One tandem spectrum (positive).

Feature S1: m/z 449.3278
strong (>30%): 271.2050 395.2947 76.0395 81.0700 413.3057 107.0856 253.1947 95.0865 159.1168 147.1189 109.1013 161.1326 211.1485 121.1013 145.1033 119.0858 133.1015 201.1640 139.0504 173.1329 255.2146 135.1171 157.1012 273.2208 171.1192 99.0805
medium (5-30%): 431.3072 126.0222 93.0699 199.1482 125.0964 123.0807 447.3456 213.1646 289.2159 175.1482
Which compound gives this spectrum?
Composition C27H45O5+; not identified further. Eluted at 3.6 min.
Peaks: m/z 413.3057 C27H41O3+ (2 H2O lost) | m/z 395.2947 C27H39O2+ (3 H2O lost) | m/z 289.2159 C19H29O2+ | m/z 273.2208 C19H29O+ | m/z 271.2050 C19H27O+ | m/z 213.1646 C16H21+ | m/z 211.1485 C16H19+ | m/z 201.1640 C15H21+ | m/z 199.1482 C15H19+ | m/z 175.1482 C13H19+ | m/z 173.1329 C13H17+ | m/z 161.1326 C12H17+ | m/z 159.1168 C12H15+ | m/z 157.1012 C12H13+ | m/z 135.1171 C10H15+ | m/z 133.1015 C10H13+ | m/z 125.0964 C8H13O+ | m/z 123.0807 C8H11O+ | m/z 121.1013 C9H13+ | m/z 119.0858 C9H11+ | m/z 109.1013 C8H13+ | m/z 107.0856 C8H11+ | m/z 99.0805 C6H11O+ | m/z 95.0865 C7H11+ | m/z 93.0699 C7H9+ | m/z 81.0700 C6H9+

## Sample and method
Species: Mus musculus
Acquired on: Q-Exactive
Preparation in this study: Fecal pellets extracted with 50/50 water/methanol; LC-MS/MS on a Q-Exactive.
Sample metadata: setting: On counter; latitude and longitude as deposited: 32.84 N, 117.26 W; material: feces; extract: 50/50 water/methanol; treatment: room air control; time: collection 13; cage: 3; medium: high-fat diet; dose: 8 weeks; genotype: LDLR knockout
Dataset: Mouse Fecal Metabolites
Tags: Mouse, Fecal, Feces
Accession: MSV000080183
